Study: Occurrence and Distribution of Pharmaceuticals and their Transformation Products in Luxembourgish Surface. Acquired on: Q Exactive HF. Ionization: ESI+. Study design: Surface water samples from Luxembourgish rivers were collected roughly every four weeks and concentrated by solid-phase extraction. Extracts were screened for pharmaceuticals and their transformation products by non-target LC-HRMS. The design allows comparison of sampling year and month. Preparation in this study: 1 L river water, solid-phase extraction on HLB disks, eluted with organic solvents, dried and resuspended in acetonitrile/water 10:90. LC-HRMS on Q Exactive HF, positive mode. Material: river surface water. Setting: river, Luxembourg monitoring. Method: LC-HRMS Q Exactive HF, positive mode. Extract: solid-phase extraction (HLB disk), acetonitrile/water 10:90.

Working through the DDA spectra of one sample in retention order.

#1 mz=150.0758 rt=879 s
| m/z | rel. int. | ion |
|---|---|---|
| 56.050 | 13 | C3H6N+ (C2H6O4 lost) |
| 57.034 | 8 | C3H5O+ (C2H7NO3 lost) |
| 86.060 | 26 | C4H8NO+ (CH2O2 + H2O lost) |
| 91.054 | 6 |  |
| 93.070 | 4 |  |
| 94.073 | 5 |  |
| 104.071 | 54 | C4H10NO2+ (CH2O2 lost) |
| 108.089 | 4 |  |
| 122.068 | 6 |  |
| 122.081 | 33 | C4H12NO3+ (CO lost) |
| 122.096 | 4 |  |
| 122.104 | 4 |  |
| 132.065 | 100 | C5H10NO3+ (H2O lost) |
| 150.076 | 27 | C5H12NO4+ (precursor) |
Call: Likely formula C5H11NO4 ([M+H]+, ion C5H12NO4+). Class: Carboxylic acids and derivatives. Estimated probability 0.98.
Chance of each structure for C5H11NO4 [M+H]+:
  N-[1,3-dihydroxy-2-(hydroxymethyl)propan-2-yl]formamide, O=CNC(CO)(CO)CO 48%
  N-(2,3,4-trihydroxybutyl)formamide, O=CNCC(O)C(O)CO 10%
  not listed 42%

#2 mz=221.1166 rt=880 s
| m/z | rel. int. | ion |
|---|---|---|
| 83.049 | 19 | C5H7O+ |
| 85.028 | 31 | C4H5O2+ |
| 137.060 | 12 | C8H9O2+ (C5H8O lost) |
| 137.096 | 24 | C9H13O+ (C4H4O2 lost) |
| 161.096 | 100 | C11H13O+ (C2H4O2 lost) |
| 161.132 | 13 |  |
| 163.075 | 18 | C10H11O2+ (C3H6O lost) |
| 165.055 | 37 | C9H9O3+ (C4H8 lost) |
| 175.112 | 21 | C12H15O+ (CH2O2 lost) |
| 179.106 | 12 | C11H15O2+ (C2H2O lost) |
| 203.070 | 12 |  |
| 203.107 | 72 | C13H15O2+ (H2O lost) |
| 203.143 | 13 |  |
| 221.117 | 88 | C13H17O3+ (precursor) |
Call: Ion formula C13H17O3+; adduct and structure open. Estimated probability 1.00.

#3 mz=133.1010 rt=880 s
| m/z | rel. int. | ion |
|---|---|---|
| 79.054 | 2 |  |
| 91.054 | 13 | C7H7+ (C3H6 lost) |
| 93.070 | 2 | C7H9+ (C3H4 lost) |
| 105.070 | 48 | C8H9+ (C2H4 lost) |
| 118.077 | 2 |  |
| 131.085 | 5 |  |
| 133.101 | 100 | C10H13+ (precursor) |
Call: Ion formula C10H13+; adduct and structure open. Estimated probability 1.00.

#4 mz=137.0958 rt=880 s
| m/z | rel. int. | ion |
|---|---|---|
| 67.054 | 9 | C5H7+ (C4H6O lost) |
| 79.054 | 4 | C6H7+ (C3H6O lost) |
| 81.070 | 13 | C6H9+ (C3H4O lost) |
| 91.054 | 5 | C7H7+ (C2H6O lost) |
| 93.070 | 4 | C7H9+ (C2H4O lost) |
| 95.049 | 7 | C6H7O+ (C3H6 lost) |
| 95.086 | 14 | C7H11+ (C2H2O lost) |
| 104.963 | 4 |  |
| 109.065 | 9 | C7H9O+ (C2H4 lost) |
| 109.076 | 2 |  |
| 109.101 | 13 | C8H13+ (CO lost) |
| 119.085 | 5 | C9H11+ (H2O lost) |
| 122.073 | 7 | C8H10O+• |
| 137.096 | 100 | C9H13O+ (precursor) |
Call: Ion formula C9H13O+; adduct and structure open. Estimated probability 1.00.

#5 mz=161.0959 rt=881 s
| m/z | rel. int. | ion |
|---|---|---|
| 91.054 | 2 | C7H7+ (C4H6O lost) |
| 101.060 | 2 |  |
| 105.070 | 9 | C8H9+ (C3H4O lost) |
| 117.070 | 1 | C9H9+ (C2H4O lost) |
| 119.085 | 9 | C9H11+ (C2H2O lost) |
| 128.062 | 1 |  |
| 129.054 | 2 |  |
| 132.959 | 1 |  |
| 133.065 | 25 | C9H9O+ (C2H4 lost) |
| 133.101 | 14 | C10H13+ (CO lost) |
| 143.085 | 5 | C11H11+ (H2O lost) |
| 146.072 | 4 | C10H10O+• |
| 146.974 | 2 |  |
| 161.096 | 100 | C11H13O+ (precursor) |
Call: Ion formula C11H13O+; adduct and structure open. Estimated probability 0.99.

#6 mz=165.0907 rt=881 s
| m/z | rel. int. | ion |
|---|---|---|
| 90.948 | 8 |  |
| 93.070 | 16 | C7H9+ (C3H4O2 lost) |
| 104.963 | 25 |  |
| 105.070 | 10 | C8H9+ (C2H4O2 lost) |
| 109.101 | 10 | C8H13+ (C2O2 lost) |
| 119.019 | 11 |  |
| 119.085 | 30 | C9H11+ (CH2O2 lost) |
| 121.065 | 24 | C8H9O+ (C2H4O lost) |
| 122.974 | 16 |  |
| 123.080 | 14 | C8H11O+ (C2H2O lost) |
| 137.096 | 15 | C9H13O+ (CO lost) |
| 147.080 | 66 | C10H11O+ (H2O lost) |
| 150.969 | 13 |  |
| 165.091 | 100 | C10H13O2+ (precursor) |
Call: Ion formula C10H13O2+; adduct and structure open. Estimated probability 0.99.

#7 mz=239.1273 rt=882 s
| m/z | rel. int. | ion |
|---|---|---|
| 95.086 | 14 | C7H11+ |
| 107.085 | 17 | C8H11+ |
| 125.096 | 16 | C8H13O+ |
| 133.101 | 17 | C10H13+ |
| 137.096 | 21 | C9H13O+ |
| 161.096 | 20 | C11H13O+ (C2H6O3 lost) |
| 175.112 | 23 | C12H15O+ (CH2O2 + H2O lost) |
| 179.107 | 40 | C11H15O2+ (C2H4O2 lost) |
| 181.086 | 14 | C10H13O3+ (C3H6O lost) |
| 193.122 | 39 | C12H17O2+ (CH2O2 lost) |
| 203.106 | 24 | C13H15O2+ (2 H2O lost) |
| 221.117 | 47 | C13H17O3+ (H2O lost) |
| 221.153 | 16 |  |
| 239.126 | 100 | C13H19O4+ (precursor) |
Call: Likely formula C13H18O4 ([M+H]+, ion C13H19O4+). Estimated probability 0.91.

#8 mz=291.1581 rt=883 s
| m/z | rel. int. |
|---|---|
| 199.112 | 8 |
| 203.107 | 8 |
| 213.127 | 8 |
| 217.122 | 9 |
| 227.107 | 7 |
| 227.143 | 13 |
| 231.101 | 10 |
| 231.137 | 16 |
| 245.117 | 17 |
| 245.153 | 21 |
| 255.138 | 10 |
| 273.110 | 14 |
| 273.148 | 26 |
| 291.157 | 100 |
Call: Unassigned.

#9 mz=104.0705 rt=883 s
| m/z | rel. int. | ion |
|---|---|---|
| 56.050 | 100 | C3H6N+ (CH4O2 lost) |
| 57.034 | 6 | C3H5O+ (CH5NO lost) |
| 58.065 | 16 | C3H8N+ (CH2O2 lost) |
| 72.044 | 13 | C3H6NO+ (CH4O lost) |
| 74.060 | 11 | C3H8NO+ (CH2O lost) |
| 86.060 | 11 | C4H8NO+ (H2O lost) |
| 104.071 | 27 | C4H10NO2+ (precursor) |
Call: Ion formula C4H10NO2+; adduct and structure open. Estimated probability 1.00.

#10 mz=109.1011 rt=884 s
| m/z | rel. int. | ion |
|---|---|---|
| 53.039 | 2 |  |
| 55.054 | 5 | C4H7+ (C4H6 lost) |
| 67.054 | 71 | C5H7+ (C3H6 lost) |
| 69.070 | 2 |  |
| 79.054 | 10 | C6H7+ (C2H6 lost) |
| 81.070 | 36 | C6H9+ (C2H4 lost) |
| 91.054 | 4 |  |
| 94.041 | 8 |  |
| 95.049 | 2 |  |
| 107.049 | 2 |  |
| 107.085 | 2 |  |
| 109.101 | 100 | C8H13+ (precursor) |
Call: Ion formula C8H13+; adduct and structure open. Estimated probability 1.00.

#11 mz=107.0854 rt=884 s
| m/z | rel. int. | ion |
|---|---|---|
| 53.039 | 2 |  |
| 65.039 | 2 |  |
| 67.054 | 2 |  |
| 79.054 | 45 | C6H7+ (C2H4 lost) |
| 91.054 | 64 | C7H7+ (CH4 lost) |
| 92.062 | 2 |  |
| 95.049 | 8 |  |
| 105.045 | 2 |  |
| 105.070 | 30 |  |
| 107.085 | 100 | C8H11+ (precursor) |
Call: Ion formula C8H11+; adduct and structure open. Estimated probability 1.00.

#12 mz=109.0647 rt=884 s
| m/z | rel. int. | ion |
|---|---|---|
| 53.039 | 3 |  |
| 55.054 | 5 | C4H7+ (C3H2O lost) |
| 67.054 | 79 | C5H7+ (C2H2O lost) |
| 79.054 | 11 | C6H7+ (CH2O lost) |
| 81.070 | 39 | C6H9+ (CO lost) |
| 91.054 | 3 | C7H7+ (H2O lost) |
| 94.041 | 9 | C6H6O+• |
| 95.049 | 2 |  |
| 107.049 | 3 |  |
| 107.086 | 4 |  |
| 109.065 | 100 | C7H9O+ (precursor) |
Call: Ion formula C7H9O+; adduct and structure open. Estimated probability 1.00.

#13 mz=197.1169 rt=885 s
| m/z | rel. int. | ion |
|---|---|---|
| 95.086 | 5 | C7H11+ |
| 101.079 | 11 |  |
| 107.085 | 13 | C8H11+ (C3H6O3 lost) |
| 109.101 | 11 | C8H13+ (C3H4O3 lost) |
| 115.095 | 6 |  |
| 133.101 | 12 | C10H13+ (CH2O2 + H2O lost) |
| 135.117 | 29 | C10H15+ (CH2O3 lost) |
| 137.096 | 16 | C9H13O+ (C2H4O2 lost) |
| 139.076 | 6 |  |
| 151.075 | 8 | C9H11O2+ (C2H6O lost) |
| 151.112 | 19 | C10H15O+ (CH2O2 lost) |
| 161.096 | 15 | C11H13O+ (2 H2O lost) |
| 179.107 | 77 | C11H15O2+ (H2O lost) |
| 197.117 | 100 | C11H17O3+ (precursor) |
Call: [M+H]+ of C11H16O3. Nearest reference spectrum Loliolide, CC1(C)CC(O)CC2(C)OC(=O)C=C12; the fit is partial, so an isomer is as likely. Compound class: Organoheterocyclic compounds / Benzofurans.

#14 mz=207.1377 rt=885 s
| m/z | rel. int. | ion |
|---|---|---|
| 99.044 | 20 | C5H7O2+ |
| 119.085 | 16 | C9H11+ (C4H8O2 lost) |
| 121.101 | 11 | C9H13+ (C4H6O2 lost) |
| 133.101 | 13 | C10H13+ (C3H6O2 lost) |
| 137.096 | 13 | C9H13O+ (C4H6O lost) |
| 147.080 | 15 | C10H11O+ (C3H8O lost) |
| 147.117 | 38 | C11H15+ (C2H4O2 lost) |
| 149.096 | 27 | C10H13O+ (C3H6O lost) |
| 161.096 | 20 | C11H13O+ (C2H6O lost) |
| 161.132 | 26 | C12H17+ (CH2O2 lost) |
| 165.127 | 18 | C11H17O+ (C2H2O lost) |
| 189.091 | 22 |  |
| 189.127 | 32 | C13H17O+ (H2O lost) |
| 207.138 | 100 | C13H19O2+ (precursor) |
Call: Ion formula C13H19O2+; adduct and structure open. Estimated probability 1.00.

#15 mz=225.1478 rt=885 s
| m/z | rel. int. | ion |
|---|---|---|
| 99.044 | 42 | C5H7O2+ |
| 123.081 | 32 | C8H11O+ |
| 125.060 | 39 | C7H9O2+ |
| 151.075 | 38 | C9H11O2+ (C4H10O lost) |
| 161.096 | 30 | C11H13O+ (C2H8O2 lost) |
| 163.112 | 100 | C11H15O+ (C2H6O2 lost) |
| 165.091 | 49 | C10H13O2+ (C3H8O lost) |
| 179.107 | 81 | C11H15O2+ (C2H6O lost) |
| 179.143 | 29 | C12H19O+ (CH2O2 lost) |
| 183.138 | 29 | C11H19O2+ (C2H2O lost) |
| 207.101 | 50 |  |
| 207.138 | 66 | C13H19O2+ (H2O lost) |
| 210.103 | 30 |  |
| 225.148 | 82 | C13H21O3+ (precursor) |
Call: Ion formula C13H21O3+; adduct and structure open. Estimated probability 1.00.

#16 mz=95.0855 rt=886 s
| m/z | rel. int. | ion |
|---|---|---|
| 53.039 | 3 | C4H5+ (C3H6 lost) |
| 55.054 | 12 | C4H7+ (C3H4 lost) |
| 65.039 | 5 | C5H5+ (C2H6 lost) |
| 67.054 | 63 | C5H7+ (C2H4 lost) |
| 93.070 | 9 |  |
| 95.086 | 100 | C7H11+ (precursor) |
Call: Ion formula C7H11+; adduct and structure open. Estimated probability 1.00.

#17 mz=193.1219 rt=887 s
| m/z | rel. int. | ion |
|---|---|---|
| 105.070 | 10 | C8H9+ (C4H8O2 lost) |
| 107.085 | 8 | C8H11+ (C4H6O2 lost) |
| 119.086 | 14 | C9H11+ (C3H6O2 lost) |
| 133.101 | 33 | C10H13+ (C2H4O2 lost) |
| 135.080 | 9 | C9H11O+ (C3H6O lost) |
| 147.080 | 15 | C10H11O+ (C2H6O lost) |
| 147.117 | 34 | C11H15+ (CH2O2 lost) |
| 151.075 | 10 | C9H11O2+ (C3H6 lost) |
| 151.112 | 11 | C10H15O+ (C2H2O lost) |
| 165.091 | 9 | C10H13O2+ (C2H4 lost) |
| 165.127 | 15 | C11H17O+ (CO lost) |
| 175.075 | 23 |  |
| 175.112 | 31 | C12H15O+ (H2O lost) |
| 193.122 | 100 | C12H17O2+ (precursor) |
Call: Ion formula C12H17O2+; adduct and structure open. Estimated probability 1.00.

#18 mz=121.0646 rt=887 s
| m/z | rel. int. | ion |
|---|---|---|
| 53.039 | 4 | C4H5+ (C4H4O lost) |
| 77.039 | 1 |  |
| 79.054 | 6 | C6H7+ (C2H2O lost) |
| 91.054 | 19 | C7H7+ (CH2O lost) |
| 93.070 | 46 | C7H9+ (CO lost) |
| 95.049 | 19 | C6H7O+ (C2H2 lost) |
| 103.054 | 16 | C8H7+ (H2O lost) |
| 104.948 | 5 |  |
| 105.045 | 6 |  |
| 105.070 | 16 |  |
| 106.964 | 4 |  |
| 119.086 | 2 |  |
| 121.065 | 100 | C8H9O+ (precursor) |
Call: Ion formula C8H9O+; adduct and structure open. Estimated probability 1.00.

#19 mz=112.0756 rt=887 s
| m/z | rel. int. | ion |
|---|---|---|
| 69.034 | 82 | C4H5O+ (C2H5N lost) |
| 69.070 | 5 | C5H9+ (HNCO lost) |
| 84.081 | 23 | C5H10N+ (CO lost) |
| 94.065 | 3 |  |
| 112.076 | 100 | C6H10NO+ (precursor) |
Call: Ion formula C6H10NO+; adduct and structure open. Class: Pyrrolidines. Estimated probability 1.00.

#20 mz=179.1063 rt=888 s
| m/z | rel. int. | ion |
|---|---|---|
| 95.049 | 8 | C6H7O+ (C5H8O lost) |
| 105.070 | 6 | C8H9+ (C3H6O2 lost) |
| 107.086 | 9 | C8H11+ (C3H4O2 lost) |
| 119.086 | 14 | C9H11+ (C2H4O2 lost) |
| 123.080 | 6 | C8H11O+ (C3H4O lost) |
| 123.117 | 5 | C9H15+ (C2O2 lost) |
| 133.101 | 27 | C10H13+ (CH2O2 lost) |
| 137.060 | 6 | C8H9O2+ (C3H6 lost) |
| 137.096 | 13 | C9H13O+ (C2H2O lost) |
| 151.075 | 6 | C9H11O2+ (C2H4 lost) |
| 151.112 | 16 | C10H15O+ (CO lost) |
| 161.060 | 7 |  |
| 161.096 | 21 | C11H13O+ (H2O lost) |
| 179.107 | 100 | C11H15O2+ (precursor) |
Call: Ion formula C11H15O2+; adduct and structure open. Estimated probability 1.00.

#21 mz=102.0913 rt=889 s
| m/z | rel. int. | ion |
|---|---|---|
| 56.050 | 3 | C3H6N+ (C2H6O lost) |
| 57.070 | 2 | C4H9+ (CH3NO lost) |
| 58.065 | 18 | C3H8N+ (C2H4O lost) |
| 60.045 | 3 | C2H6NO+ (C3H6 lost) |
| 60.081 | 1 | C3H10N+ (C2H2O lost) |
| 72.081 | 6 | C4H10N+ (CH2O lost) |
| 74.060 | 13 | C3H8NO+ (C2H4 lost) |
| 74.096 | 33 | C4H12N+ (CO lost) |
| 85.028 | 5 |  |
| 102.091 | 100 | C5H12NO+ (precursor) |
Call: Ion formula C5H12NO+; adduct and structure open. Estimated probability 1.00.

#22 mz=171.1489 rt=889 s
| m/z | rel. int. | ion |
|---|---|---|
| 57.070 | 3 | C4H9+ |
| 72.044 | 17 | C3H6NO+ (C6H13N lost) |
| 83.086 | 6 | C6H11+ (C3H8N2O lost) |
| 87.044 | 3 |  |
| 89.071 | 45 | C3H9N2O+ (C6H10 lost) |
| 111.080 | 3 | C7H11O+ (C2H8N2 lost) |
| 115.054 | 7 |  |
| 125.096 | 4 | C8H13O+ (CH6N2 lost) |
| 143.049 | 28 |  |
| 143.085 | 7 |  |
| 153.091 | 6 |  |
| 156.094 | 5 |  |
| 157.018 | 2 |  |
| 171.149 | 100 | C9H19N2O+ (precursor) |
Call: Likely formula C9H18N2O ([M+H]+, ion C9H19N2O+). Estimated probability 0.95.
Chance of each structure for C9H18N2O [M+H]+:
  3-Cyclohexyl-1,1-dimethylurea, CN(C)C(=O)NC1CCCCC1 31%
  not listed 69%

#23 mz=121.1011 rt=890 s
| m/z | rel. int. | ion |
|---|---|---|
| 53.039 | 11 | C4H5+ (C5H8 lost) |
| 55.054 | 4 |  |
| 79.054 | 14 | C6H7+ (C3H6 lost) |
| 91.054 | 35 | C7H7+ (C2H6 lost) |
| 93.070 | 100 | C7H9+ (C2H4 lost) |
| 95.049 | 41 |  |
| 103.054 | 33 |  |
| 104.948 | 16 |  |
| 105.045 | 13 |  |
| 105.070 | 37 | C8H9+ (CH4 lost) |
| 106.964 | 10 |  |
| 118.964 | 3 |  |
| 119.085 | 3 |  |
| 121.101 | 78 | C9H13+ (precursor) |
Call: Ion formula C9H13+; adduct and structure open. Estimated probability 1.00.
Chance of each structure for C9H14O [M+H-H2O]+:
  2-methylocta-3,5,7-trien-2-ol, C=CC=CC=CC(C)(C)O 6%
  nona-3,5,7-trien-2-ol, CC=CC=CC=CC(C)O 6%
  2,6-dimethylhept-5-en-3-yn-2-ol, CC(C)=CC#CC(C)(C)O 4%
  not listed 84%

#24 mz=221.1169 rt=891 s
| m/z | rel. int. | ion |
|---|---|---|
| 119.086 | 15 | C9H11+ |
| 133.101 | 18 | C10H13+ (C3H4O3 lost) |
| 147.117 | 17 | C11H15+ (C2H2O3 lost) |
| 161.096 | 54 | C11H13O+ (C2H4O2 lost) |
| 161.132 | 24 |  |
| 165.055 | 16 | C9H9O3+ (C4H8 lost) |
| 175.087 | 22 |  |
| 175.112 | 49 | C12H15O+ (CH2O2 lost) |
| 175.148 | 18 |  |
| 179.107 | 18 | C11H15O2+ (C2H2O lost) |
| 203.070 | 20 |  |
| 203.107 | 45 | C13H15O2+ (H2O lost) |
| 203.143 | 30 |  |
| 221.117 | 100 | C13H17O3+ (precursor) |
Call: Ion formula C13H17O3+; adduct and structure open. Estimated probability 1.00.

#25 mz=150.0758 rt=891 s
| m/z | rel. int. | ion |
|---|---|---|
| 56.050 | 13 | C3H6N+ (C2H6O4 lost) |
| 57.034 | 7 | C3H5O+ (C2H7NO3 lost) |
| 84.960 | 4 |  |
| 86.060 | 26 | C4H8NO+ (CH2O2 + H2O lost) |
| 91.054 | 6 |  |
| 94.073 | 5 |  |
| 104.071 | 55 | C4H10NO2+ (CH2O2 lost) |
| 122.068 | 7 |  |
| 122.081 | 29 | C4H12NO3+ (CO lost) |
| 122.096 | 4 |  |
| 122.104 | 4 |  |
| 132.065 | 100 | C5H10NO3+ (H2O lost) |
| 132.089 | 4 |  |
| 150.076 | 25 | C5H12NO4+ (precursor) |
Call: Likely formula C5H11NO4 ([M+H]+, ion C5H12NO4+). Class: Carboxylic acids and derivatives. Estimated probability 0.98.
Chance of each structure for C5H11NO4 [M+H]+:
  N-[1,3-dihydroxy-2-(hydroxymethyl)propan-2-yl]formamide, O=CNC(CO)(CO)CO 48%
  N-(2,3,4-trihydroxybutyl)formamide, O=CNCC(O)C(O)CO 10%
  not listed 42%

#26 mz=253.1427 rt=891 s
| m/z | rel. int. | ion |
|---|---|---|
| 109.065 | 29 | C7H9O+ |
| 125.096 | 57 | C8H13O+ |
| 147.117 | 26 | C11H15+ |
| 151.075 | 28 | C9H11O2+ |
| 175.112 | 30 | C12H15O+ (C2H6O3 lost) |
| 189.127 | 54 | C13H17O+ (CH2O2 + H2O lost) |
| 193.122 | 65 | C12H17O2+ (C2H4O2 lost) |
| 195.102 | 30 | C11H15O3+ (C3H6O lost) |
| 207.138 | 64 | C13H19O2+ (CH2O2 lost) |
| 210.091 | 57 |  |
| 217.122 | 48 | C14H17O2+ (2 H2O lost) |
| 235.133 | 100 | C14H19O3+ (H2O lost) |
| 235.169 | 36 |  |
| 253.142 | 87 | C14H21O4+ (precursor) |
Call: Ion formula C14H21O4+; adduct and structure open. Another ion of the same compound would help confirm this. Estimated probability 0.98.

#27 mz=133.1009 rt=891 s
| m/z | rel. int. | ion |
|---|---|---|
| 55.054 | 2 |  |
| 58.037 | 2 |  |
| 91.054 | 13 | C7H7+ (C3H6 lost) |
| 93.070 | 2 |  |
| 105.070 | 51 | C8H9+ (C2H4 lost) |
| 118.078 | 2 |  |
| 131.085 | 4 |  |
| 133.101 | 100 | C10H13+ (precursor) |
Call: Ion formula C10H13+; adduct and structure open. Estimated probability 1.00.

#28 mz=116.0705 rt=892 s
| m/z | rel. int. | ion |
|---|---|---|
| 56.050 | 41 | C3H6N+ (C2H4O2 lost) |
| 60.045 | 15 | C2H6NO+ (C3H4O lost) |
| 70.065 | 13 | C4H8N+ (CH2O2 lost) |
| 71.049 | 21 | C4H7O+ (CH3NO lost) |
| 74.024 | 3 |  |
| 74.060 | 4 | C3H8NO+ (C2H2O lost) |
| 74.096 | 12 |  |
| 84.044 | 100 | C4H6NO+ (CH4O lost) |
| 88.076 | 34 | C4H10NO+ (CO lost) |
| 98.060 | 3 |  |
| 99.044 | 9 | C5H7O2+ (NH3 lost) |
| 116.071 | 49 | C5H10NO2+ (precursor) |
Call: Ion formula C5H10NO2+; adduct and structure open. Estimated probability 1.00.

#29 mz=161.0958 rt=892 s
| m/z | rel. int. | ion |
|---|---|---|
| 91.054 | 2 | C7H7+ (C4H6O lost) |
| 101.060 | 2 |  |
| 105.070 | 12 | C8H9+ (C3H4O lost) |
| 115.054 | 1 |  |
| 117.070 | 3 | C9H9+ (C2H4O lost) |
| 119.085 | 11 | C9H11+ (C2H2O lost) |
| 129.054 | 1 |  |
| 131.086 | 1 |  |
| 133.065 | 27 | C9H9O+ (C2H4 lost) |
| 133.101 | 13 | C10H13+ (CO lost) |
| 143.085 | 5 | C11H11+ (H2O lost) |
| 146.073 | 2 |  |
| 146.974 | 1 |  |
| 161.096 | 100 | C11H13O+ (precursor) |
Call: Ion formula C11H13O+; adduct and structure open. Estimated probability 1.00. May be an in-source fragment of 24.

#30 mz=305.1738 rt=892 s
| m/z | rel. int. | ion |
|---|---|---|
| 109.065 | 17 | C7H9O+ |
| 201.127 | 27 | C14H17O+ |
| 205.122 | 19 | C13H17O2+ |
| 227.143 | 18 | C16H19O+ (C2H6O3 lost) |
| 229.122 | 23 | C15H17O2+ (C3H8O2 lost) |
| 245.153 | 30 | C16H21O2+ (C2H4O2 lost) |
| 247.132 | 38 | C15H19O3+ (C3H6O lost) |
| 259.133 | 22 | C16H19O3+ (C2H6O lost) |
| 259.169 | 21 | C17H23O2+ (CH2O2 lost) |
| 263.164 | 17 | C16H23O3+ (C2H2O lost) |
| 269.153 | 16 | C18H21O2+ (2 H2O lost) |
| 287.126 | 18 |  |
| 287.164 | 46 | C18H23O3+ (H2O lost) |
| 305.174 | 100 | C18H25O4+ (precursor) |
Call: Ion formula C18H25O4+; adduct and structure open. Estimated probability 1.00.

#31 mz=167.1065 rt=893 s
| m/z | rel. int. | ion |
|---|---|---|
| 81.070 | 8 | C6H9+ (C4H6O2 lost) |
| 84.960 | 25 |  |
| 93.070 | 18 | C7H9+ (C3H6O2 lost) |
| 107.085 | 58 | C8H11+ (C2H4O2 lost) |
| 109.065 | 11 | C7H9O+ (C3H6O lost) |
| 121.065 | 9 | C8H9O+ (C2H6O lost) |
| 121.101 | 51 | C9H13+ (CH2O2 lost) |
| 125.060 | 7 | C7H9O2+ (C3H6 lost) |
| 125.096 | 12 | C8H13O+ (C2H2O lost) |
| 139.075 | 7 | C8H11O2+ (C2H4 lost) |
| 139.112 | 22 | C9H15O+ (CO lost) |
| 149.060 | 9 |  |
| 149.096 | 35 | C10H13O+ (H2O lost) |
| 167.107 | 100 | C10H15O2+ (precursor) |
Call: Ion formula C10H15O2+; adduct and structure open. Estimated probability 1.00.

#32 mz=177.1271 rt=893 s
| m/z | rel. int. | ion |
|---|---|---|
| 59.049 | 12 | C3H7O+ |
| 107.086 | 2 | C8H11+ (C4H6O lost) |
| 117.070 | 2 | C9H9+ (C3H8O lost) |
| 119.085 | 3 | C9H11+ (C3H6O lost) |
| 121.101 | 3 | C9H13+ (C3H4O lost) |
| 131.085 | 6 | C10H11+ (C2H6O lost) |
| 133.101 | 2 | C10H13+ (C2H4O lost) |
| 135.080 | 3 | C9H11O+ (C3H6 lost) |
| 135.117 | 2 | C10H15+ (C2H2O lost) |
| 149.024 | 2 |  |
| 149.096 | 6 | C10H13O+ (C2H4 lost) |
| 159.080 | 3 |  |
| 159.117 | 14 | C12H15+ (H2O lost) |
| 177.127 | 100 | C12H17O+ (precursor) |
Call: Ion formula C12H17O+; adduct and structure open. Estimated probability 1.00.

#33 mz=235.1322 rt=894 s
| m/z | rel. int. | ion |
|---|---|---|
| 110.060 | 15 |  |
| 112.076 | 19 |  |
| 147.117 | 16 | C11H15+ (C3H4O3 lost) |
| 151.075 | 15 | C9H11O2+ (C5H8O lost) |
| 161.132 | 10 | C12H17+ (C2H2O3 lost) |
| 171.117 | 11 | C13H15+ (CH2O2 + H2O lost) |
| 175.112 | 26 | C12H15O+ (C2H4O2 lost) |
| 175.148 | 11 |  |
| 189.127 | 35 | C13H17O+ (CH2O2 lost) |
| 193.122 | 12 | C12H17O2+ (C2H2O lost) |
| 207.138 | 10 | C13H19O2+ (CO lost) |
| 217.086 | 17 |  |
| 217.122 | 30 | C14H17O2+ (H2O lost) |
| 235.132 | 100 | C14H19O3+ (precursor) |
Call: Ion formula C14H19O3+; adduct and structure open. Estimated probability 1.00.
